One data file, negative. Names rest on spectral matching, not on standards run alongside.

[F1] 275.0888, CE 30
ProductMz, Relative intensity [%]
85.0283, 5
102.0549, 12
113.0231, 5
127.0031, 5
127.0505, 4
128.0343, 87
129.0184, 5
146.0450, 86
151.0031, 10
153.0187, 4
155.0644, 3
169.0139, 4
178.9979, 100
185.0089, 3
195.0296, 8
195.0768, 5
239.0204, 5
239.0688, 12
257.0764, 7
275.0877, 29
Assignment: The ion is C10H15N2O7-. Class: Carboxylic acids and derivatives. Elutes at 9.3 min.
Fragment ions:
- m/z 85.0283 C4H5O2-
- m/z 102.0549 C4H8NO2-
- m/z 113.0231 C5H5O3-
- m/z 127.0031 C5H3O4-
- m/z 127.0505 C5H7N2O2-
- m/z 128.0343 C5H6NO3-
- m/z 129.0184 C5H5O4-
- m/z 146.0450 C5H8NO4-
- m/z 153.0187 C7H5O4-
- m/z 195.0296 C9H7O5- (CH8N2O2 lost)
- m/z 195.0768 C9H11N2O3- (CH4O4 lost)
- m/z 257.0764 C10H13N2O6- (H2O lost)
- m/z 275.0877 C10H15N2O7- (precursor)

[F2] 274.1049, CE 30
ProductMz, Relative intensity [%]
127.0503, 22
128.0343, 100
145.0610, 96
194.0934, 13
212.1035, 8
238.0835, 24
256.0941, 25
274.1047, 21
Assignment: The ion is C10H16N3O6-. Class: Carboxylic acids and derivatives. Elutes at 9.5 min.
Fragment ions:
- m/z 127.0503 C5H7N2O2-
- m/z 128.0343 C5H6NO3-
- m/z 145.0610 C5H9N2O3-
- m/z 212.1035 C9H14N3O3- (CH2O3 lost)
- m/z 274.1047 C10H16N3O6- (precursor)

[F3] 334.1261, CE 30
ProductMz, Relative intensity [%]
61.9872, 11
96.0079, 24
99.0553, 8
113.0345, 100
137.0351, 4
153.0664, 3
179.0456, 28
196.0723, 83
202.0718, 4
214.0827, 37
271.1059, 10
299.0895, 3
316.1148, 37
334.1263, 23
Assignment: The ion is C12H20N3O8-. Elutes at 9.5 min.
Fragment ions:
- m/z 96.0079 C4H2NO2-
- m/z 99.0553 C4H7N2O-
- m/z 113.0345 C4H5N2O2-
- m/z 137.0351 C6H5N2O2-
- m/z 179.0456 C8H7N2O3-
- m/z 334.1263 C12H20N3O8- (precursor)

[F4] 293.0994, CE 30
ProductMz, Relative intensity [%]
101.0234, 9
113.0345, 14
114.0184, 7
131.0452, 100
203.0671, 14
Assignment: Likely formula C10H18N2O8 ([M-H]-, ion C10H17N2O8-). Elutes at 9.1 min.
Chance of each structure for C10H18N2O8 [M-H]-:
- 0.08 NC(=O)CC(N)C(=O)OCC1OC(O)C(O)C(O)C1O
- 0.06 NC(=O)CC(N)C(=O)OCC(=O)C(O)C(O)C(O)CO
- 0.86 none of these
Fragment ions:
- m/z 101.0234 C4H5O3-
- m/z 113.0345 C4H5N2O2-
- m/z 114.0184 C4H4NO3-
- m/z 131.0452 C4H7N2O3-
- m/z 203.0671 C7H11N2O5- (C3H6O3 lost)

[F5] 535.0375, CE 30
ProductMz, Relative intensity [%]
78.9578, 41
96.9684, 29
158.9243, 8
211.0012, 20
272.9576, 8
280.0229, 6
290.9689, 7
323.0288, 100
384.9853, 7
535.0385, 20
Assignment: Level 2: UDP-xylose | C14H22N2O16P2 | [M-H]- | O=c1ccn(C2OC(COP(=O)(O)OP(=O)(O)OC3OCC(O)C(O)C3O)C(O)C2O)c(=O)[nH]1 No standard was run, so an isomer is possible. Compound class: Nucleosides, nucleotides, and analogues / Pyrimidine nucleotides. Elutes at 9.9 min.
Fragment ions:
- m/z 78.9578 O3P-
- m/z 96.9684 H2O4P-
- m/z 323.0288 C7H17O10P2-
- m/z 535.0385 C14H21N2O16P2- (precursor)

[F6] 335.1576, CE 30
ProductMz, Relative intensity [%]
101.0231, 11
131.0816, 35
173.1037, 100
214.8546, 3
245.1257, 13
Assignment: Likely formula C12H24N4O7 ([M-H]-, ion C12H23N4O7-). Class: Carboxylic acids and derivatives. Elutes at 9.7 min.
Chance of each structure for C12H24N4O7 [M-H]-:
- 0.09 NC(N)=NCCCC(NCC(=O)C(O)C(O)C(O)CO)C(=O)O
- 0.09 NC(N)=NCCCC(N)C(=O)OCC(=O)C(O)C(O)C(O)CO
- 0.03 N2-Fructopyranosylarginine, N=C(N)NCCCC(NCC1(O)OCC(O)C(O)C1O)C(=O)O
- 0.79 none of these
Fragment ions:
- m/z 101.0231 C4H5O3-
- m/z 131.0816 C5H11N2O2-
- m/z 173.1037 C6H13N4O2-

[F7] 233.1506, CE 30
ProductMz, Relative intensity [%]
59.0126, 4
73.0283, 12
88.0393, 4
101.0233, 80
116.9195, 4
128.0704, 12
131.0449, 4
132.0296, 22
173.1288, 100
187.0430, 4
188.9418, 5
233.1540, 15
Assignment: Formula only (level 4): ion C10H21N2O4-; adduct uncertain. Elutes at 9.1 min.
Fragment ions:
- m/z 73.0283 C3H5O2-
- m/z 88.0393 C3H6NO2-
- m/z 101.0233 C4H5O3-
- m/z 128.0704 C6H10NO2-
- m/z 131.0449 C4H7N2O3-
- m/z 132.0296 C4H6NO4-
- m/z 173.1288 C8H17N2O2- (C2H4O2 lost)

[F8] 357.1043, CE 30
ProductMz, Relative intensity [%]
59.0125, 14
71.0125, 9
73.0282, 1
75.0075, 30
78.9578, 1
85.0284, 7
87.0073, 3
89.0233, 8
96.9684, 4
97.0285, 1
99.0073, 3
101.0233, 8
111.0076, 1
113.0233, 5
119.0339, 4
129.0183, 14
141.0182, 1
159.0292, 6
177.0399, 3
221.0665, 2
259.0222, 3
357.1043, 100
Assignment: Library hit: Lactobionic acid; C12H22O12; [M-H]-; C(=O)(O)C(O)C(O)C(OC1OC(CO)C(O)C(O)C1O)C(O)CO. Stereochemistry is not determined. Belongs to Lipids and lipid-like molecules / Fatty Acyls. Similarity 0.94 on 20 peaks. Elutes at 9.7 min.
Fragment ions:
- m/z 59.0125 C2H3O2-
- m/z 71.0125 C3H3O2-
- m/z 73.0282 C3H5O2-
- m/z 75.0075 C2H3O3-
- m/z 85.0284 C4H5O2-
- m/z 87.0073 C3H3O3-
- m/z 89.0233 C3H5O3-
- m/z 97.0285 C5H5O2-
- m/z 99.0073 C4H3O3-
- m/z 101.0233 C4H5O3-
- m/z 111.0076 C5H3O3-
- m/z 113.0233 C5H5O3-
- m/z 119.0339 C4H7O4-
- m/z 129.0183 C5H5O4-
- m/z 141.0182 C6H5O4-
- m/z 159.0292 C6H7O5-
- m/z 177.0399 C6H9O6-
- m/z 357.1043 C12H21O12- (precursor)

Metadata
Source: Arabidopsis thaliana
MS platform: Thermo Q Exactive HF hybrid Orbitrap
Preparation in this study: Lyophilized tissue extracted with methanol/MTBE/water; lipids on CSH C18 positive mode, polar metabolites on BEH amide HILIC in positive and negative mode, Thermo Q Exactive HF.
Material: plant tissue
Method: HILIC amide, negative mode
Data set: Arabidopsis Nit1 knockout metabolomics
Repository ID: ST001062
